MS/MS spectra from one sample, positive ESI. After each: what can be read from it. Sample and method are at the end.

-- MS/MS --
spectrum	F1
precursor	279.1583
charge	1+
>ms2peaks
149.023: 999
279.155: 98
C16H23O4+; most likely C16H22O4 as [M+H]+. No structure assigned. Class: Benzene and substituted derivatives. (p = 0.97). Eluted at 29.8 min.
Peaks:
m/z 149.023 C8H5O3+
Structure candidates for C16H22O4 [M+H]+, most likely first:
0.46 Dibutyl phthalate, CCCCOC(=O)c1ccccc1C(=O)OCCCC
0.06 Diisobutyl phthalate, CC(C)COC(=O)c1ccccc1C(=O)OCC(C)C
0.04 Octyl hydrogen phthalate, CCCCCCCCOC(=O)c1ccccc1C(=O)O
0.44 not listed

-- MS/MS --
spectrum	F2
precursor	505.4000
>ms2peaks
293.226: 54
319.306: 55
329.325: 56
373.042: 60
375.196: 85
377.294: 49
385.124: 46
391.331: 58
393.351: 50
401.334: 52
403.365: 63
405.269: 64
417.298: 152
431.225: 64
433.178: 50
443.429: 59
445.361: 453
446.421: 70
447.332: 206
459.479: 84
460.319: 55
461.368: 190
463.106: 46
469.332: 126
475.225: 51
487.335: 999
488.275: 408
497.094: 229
Not annotated. Eluted at 29.9 min.

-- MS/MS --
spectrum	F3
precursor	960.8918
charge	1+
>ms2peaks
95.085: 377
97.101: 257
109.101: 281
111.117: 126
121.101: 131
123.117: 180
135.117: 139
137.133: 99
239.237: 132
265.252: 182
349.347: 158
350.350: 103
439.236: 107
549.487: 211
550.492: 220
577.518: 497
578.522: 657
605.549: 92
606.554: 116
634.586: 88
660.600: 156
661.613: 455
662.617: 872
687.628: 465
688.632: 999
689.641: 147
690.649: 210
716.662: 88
Lipid: TG 58:2 (C61H114O6, [M+NH4]+). Only the total of carbons and double bonds is known. Eluted at 30.1 min.
Peaks:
m/z 95.085 C7H11+
m/z 97.101 C7H13+
m/z 109.101 C8H13+
m/z 111.117 C8H15+
m/z 121.101 C9H13+
m/z 123.117 C9H15+
m/z 135.117 C10H15+
m/z 137.133 C10H17+
m/z 239.237 C16H31O+
m/z 265.252 C18H33O+
m/z 349.347 C24H45O+
m/z 549.487 C35H65O4+
m/z 577.518 C37H69O4+
m/z 605.549 C39H73O4+
m/z 661.613 C43H81O4+
m/z 687.628 C45H83O4+
m/z 689.641 C45H85O4+

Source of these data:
Organism: Homo sapiens
Acquired on: LTQ Orbitrap Velos
Study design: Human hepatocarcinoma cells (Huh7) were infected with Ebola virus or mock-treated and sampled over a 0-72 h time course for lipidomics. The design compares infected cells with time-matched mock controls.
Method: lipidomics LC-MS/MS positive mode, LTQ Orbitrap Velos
Time: 8 h
Treatment: mock infection (no virus)
Extract: chloroform/methanol lipid phase (MPLEx)
Material: hepatocarcinoma cell line cells
Dataset: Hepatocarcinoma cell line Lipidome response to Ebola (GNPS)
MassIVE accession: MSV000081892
